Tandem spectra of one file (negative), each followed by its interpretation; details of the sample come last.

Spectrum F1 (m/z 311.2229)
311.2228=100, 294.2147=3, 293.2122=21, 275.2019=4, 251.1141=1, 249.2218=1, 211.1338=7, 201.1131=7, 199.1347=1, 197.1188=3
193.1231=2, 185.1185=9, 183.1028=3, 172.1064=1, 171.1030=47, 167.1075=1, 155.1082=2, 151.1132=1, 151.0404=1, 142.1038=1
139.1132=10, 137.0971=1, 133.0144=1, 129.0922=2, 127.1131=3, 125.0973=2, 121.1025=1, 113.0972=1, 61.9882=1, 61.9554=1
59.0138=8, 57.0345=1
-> Composition C18H31O4-; not identified further. Estimated probability 1.00. Collision energy 27.5.

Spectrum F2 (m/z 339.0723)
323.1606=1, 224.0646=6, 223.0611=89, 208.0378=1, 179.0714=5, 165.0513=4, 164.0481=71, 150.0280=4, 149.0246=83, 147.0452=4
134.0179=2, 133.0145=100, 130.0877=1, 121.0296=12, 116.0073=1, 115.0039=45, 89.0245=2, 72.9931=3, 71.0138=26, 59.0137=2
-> C15H16O9, seen as [M-H]-. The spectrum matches Sinapoyl malate, COc1cc(C=CC(=O)OC(CC(=O)O)C(=O)O)cc(OC)c1O (MSI level 2). (Phenylpropanoids and polyketides / Cinnamic acids and derivatives). Collision energy 27.5.

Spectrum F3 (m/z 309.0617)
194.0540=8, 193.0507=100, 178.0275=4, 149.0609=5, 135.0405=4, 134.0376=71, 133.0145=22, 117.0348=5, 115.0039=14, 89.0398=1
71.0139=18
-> feruloyl malate, C14H14O8, [M-H]-, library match (level 2). SMILES COc1cc(C=CC(=O)OC(CC(=O)O)C(=O)O)ccc1O. Collision energy 27.5.

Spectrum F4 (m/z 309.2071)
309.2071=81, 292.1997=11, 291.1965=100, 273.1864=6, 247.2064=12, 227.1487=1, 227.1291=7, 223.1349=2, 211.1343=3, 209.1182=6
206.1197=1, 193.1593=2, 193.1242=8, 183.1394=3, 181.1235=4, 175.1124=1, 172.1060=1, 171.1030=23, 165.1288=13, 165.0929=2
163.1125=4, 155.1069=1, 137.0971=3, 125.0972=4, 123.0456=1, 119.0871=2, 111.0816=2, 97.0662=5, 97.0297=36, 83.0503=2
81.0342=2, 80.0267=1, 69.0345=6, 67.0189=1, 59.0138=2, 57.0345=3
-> C18H29O4-; most likely C18H30O4 as [M-H]-. No structure assigned. Estimated probability 0.99. Collision energy 27.5.

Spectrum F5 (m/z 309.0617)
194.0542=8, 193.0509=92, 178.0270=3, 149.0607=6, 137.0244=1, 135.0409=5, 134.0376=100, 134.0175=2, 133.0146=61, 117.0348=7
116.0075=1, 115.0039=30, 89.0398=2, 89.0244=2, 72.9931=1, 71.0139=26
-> [M-H]-, C14H14O8, COc1cc(C=CC(=O)OC(CC(=O)O)C(=O)O)ccc1O, feruloyl malate [level 2]. Collision energy 27.5.

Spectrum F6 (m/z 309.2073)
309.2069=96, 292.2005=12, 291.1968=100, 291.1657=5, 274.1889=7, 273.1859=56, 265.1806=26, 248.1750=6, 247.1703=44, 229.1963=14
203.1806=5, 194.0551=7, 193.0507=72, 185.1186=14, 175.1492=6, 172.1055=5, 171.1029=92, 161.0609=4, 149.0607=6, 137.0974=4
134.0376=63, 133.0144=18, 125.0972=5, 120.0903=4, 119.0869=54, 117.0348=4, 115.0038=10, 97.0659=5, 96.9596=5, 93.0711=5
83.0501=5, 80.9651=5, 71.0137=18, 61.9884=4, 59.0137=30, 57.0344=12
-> C18H29O4-; most likely C18H30O4 as [M-H]-. No structure assigned. Likely class: Fatty Acyls. Estimated probability 0.99. Collision energy 27.5.
Candidates for C18H30O4 [M-H]-, with the chance of each: CCC(O)C=CC1CCC(O)C1CC=CCCCCC(=O)O: 11% | something else: 89%

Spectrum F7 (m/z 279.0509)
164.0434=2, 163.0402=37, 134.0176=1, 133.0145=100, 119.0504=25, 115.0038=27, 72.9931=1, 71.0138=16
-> Composition C13H11O7-; not identified further. Likely class: Cinnamic acids and derivatives. Estimated probability 1.00. Collision energy 27.5.

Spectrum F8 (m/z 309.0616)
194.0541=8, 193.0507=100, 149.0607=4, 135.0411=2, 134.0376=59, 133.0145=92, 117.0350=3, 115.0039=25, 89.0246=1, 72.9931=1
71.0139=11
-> Neutral formula C14H14O8 ([M-H]-); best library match feruloyl malate, SMILES COc1cc(C=CC(=O)OC(CC(=O)O)C(=O)O)ccc1O. Compound class: Phenylpropanoids and polyketides / Cinnamic acids and derivatives. Collision energy 27.5.

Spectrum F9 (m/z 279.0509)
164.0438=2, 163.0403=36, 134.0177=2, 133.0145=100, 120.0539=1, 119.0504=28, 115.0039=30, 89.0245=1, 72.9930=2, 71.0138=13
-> Composition C13H11O7-; not identified further. Likely class: Cinnamic acids and derivatives. Estimated probability 1.00. Collision energy 27.5.

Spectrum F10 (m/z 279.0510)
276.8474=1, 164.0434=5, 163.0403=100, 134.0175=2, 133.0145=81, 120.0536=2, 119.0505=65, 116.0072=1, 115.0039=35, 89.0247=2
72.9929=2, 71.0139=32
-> Composition C13H11O7-; not identified further. Likely class: Cinnamic acids and derivatives. Estimated probability 1.00. Collision energy 27.5.

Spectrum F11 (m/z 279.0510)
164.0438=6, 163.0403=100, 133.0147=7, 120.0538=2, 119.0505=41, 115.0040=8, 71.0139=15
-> C13H11O7-; most likely C13H12O7 as [M-H]-. No structure assigned. Likely class: Cinnamic acids and derivatives. Estimated probability 1.00. Collision energy 27.5.
Candidates for C13H12O7 [M-H]-, with the chance of each: 2-(p-coumaroyl)malic acid, O=C(O)CC(OC(=O)C=Cc1ccc(O)cc1)C(=O)O: 45% | something else: 55%

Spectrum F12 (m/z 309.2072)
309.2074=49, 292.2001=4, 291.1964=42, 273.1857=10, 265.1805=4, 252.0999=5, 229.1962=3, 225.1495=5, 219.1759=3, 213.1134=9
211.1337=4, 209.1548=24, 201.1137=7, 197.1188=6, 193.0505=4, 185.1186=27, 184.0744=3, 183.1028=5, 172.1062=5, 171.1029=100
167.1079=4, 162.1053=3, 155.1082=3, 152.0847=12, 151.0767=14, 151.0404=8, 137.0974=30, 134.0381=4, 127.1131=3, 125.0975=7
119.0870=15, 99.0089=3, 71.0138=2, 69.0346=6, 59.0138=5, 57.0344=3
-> C18H29O4-; most likely C18H30O4 as [M-H]-. No structure assigned. Estimated probability 0.96. Collision energy 27.5.

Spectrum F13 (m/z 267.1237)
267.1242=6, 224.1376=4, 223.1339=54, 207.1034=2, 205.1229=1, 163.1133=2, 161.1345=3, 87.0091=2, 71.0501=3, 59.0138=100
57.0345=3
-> C14H19O5-; most likely C14H20O5 as [M-H]-. No structure assigned. Estimated probability 0.98. Collision energy 27.5.

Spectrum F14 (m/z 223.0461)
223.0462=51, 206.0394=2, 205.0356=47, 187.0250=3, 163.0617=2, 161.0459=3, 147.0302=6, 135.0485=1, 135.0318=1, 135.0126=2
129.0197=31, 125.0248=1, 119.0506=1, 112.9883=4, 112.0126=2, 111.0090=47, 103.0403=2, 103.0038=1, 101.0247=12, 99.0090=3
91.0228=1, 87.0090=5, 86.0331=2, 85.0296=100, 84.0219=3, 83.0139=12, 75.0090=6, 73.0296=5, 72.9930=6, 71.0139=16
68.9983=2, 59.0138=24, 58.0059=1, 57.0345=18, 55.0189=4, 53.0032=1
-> C7H11O8-; most likely C7H12O8 as [M-H]-. No structure assigned. Likely class: Organooxygen compounds. Estimated probability 1.00. Collision energy 27.5.
Candidates for C7H12O8 [M-H]-, with the chance of each: 2,3,5-trihydroxy-4-methoxyhexanedioic acid, COC(C(O)C(=O)O)C(O)C(O)C(=O)O: 40% | 2,3,5,6-tetrahydroxyheptanedioic acid, O=C(O)C(O)C(O)CC(O)C(O)C(=O)O: 5% | 2,3,4,5-tetrahydroxy-3-methylhexanedioic acid, CC(O)(C(O)C(=O)O)C(O)C(O)C(=O)O: 4% | 2,3,4,5-tetrahydroxy-2-methylhexanedioic acid, CC(O)(C(=O)O)C(O)C(O)C(O)C(=O)O: 3% | something else: 48%

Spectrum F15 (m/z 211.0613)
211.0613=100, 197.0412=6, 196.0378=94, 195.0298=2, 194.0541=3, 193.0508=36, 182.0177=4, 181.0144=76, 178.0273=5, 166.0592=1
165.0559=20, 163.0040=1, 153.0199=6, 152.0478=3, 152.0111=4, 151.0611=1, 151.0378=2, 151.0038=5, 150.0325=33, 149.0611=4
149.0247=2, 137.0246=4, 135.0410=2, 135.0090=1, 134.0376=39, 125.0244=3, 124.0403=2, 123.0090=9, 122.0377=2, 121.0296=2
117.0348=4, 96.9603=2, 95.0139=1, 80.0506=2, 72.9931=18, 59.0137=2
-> Composition C10H11O5-; not identified further. Estimated probability 1.00. Collision energy 27.5.

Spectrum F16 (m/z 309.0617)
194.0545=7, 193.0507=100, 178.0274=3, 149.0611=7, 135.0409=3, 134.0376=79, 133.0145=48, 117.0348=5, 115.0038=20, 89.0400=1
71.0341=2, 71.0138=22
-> [M-H]-, C14H14O8, COc1cc(C=CC(=O)OC(CC(=O)O)C(=O)O)ccc1O, feruloyl malate [level 2]. Compound class: Phenylpropanoids and polyketides / Cinnamic acids and derivatives. Collision energy 27.5.

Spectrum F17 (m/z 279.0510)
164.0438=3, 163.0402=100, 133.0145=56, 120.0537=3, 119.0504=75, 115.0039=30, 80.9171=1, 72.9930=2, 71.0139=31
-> Composition C13H11O7-; not identified further. Likely class: Cinnamic acids and derivatives. Estimated probability 1.00. Collision energy 27.5.

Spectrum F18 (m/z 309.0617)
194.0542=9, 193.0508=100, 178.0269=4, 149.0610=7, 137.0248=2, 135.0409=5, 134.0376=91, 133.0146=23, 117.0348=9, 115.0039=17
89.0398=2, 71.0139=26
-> Neutral formula C14H14O8 ([M-H]-); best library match feruloyl malate, SMILES COc1cc(C=CC(=O)OC(CC(=O)O)C(=O)O)ccc1O. Collision energy 27.5.

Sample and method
Study organism: Carica papaya
Acquired on: Q Exactive
Title: Reference metabolome of Carica papaya, several tissues, redundant spectra removed
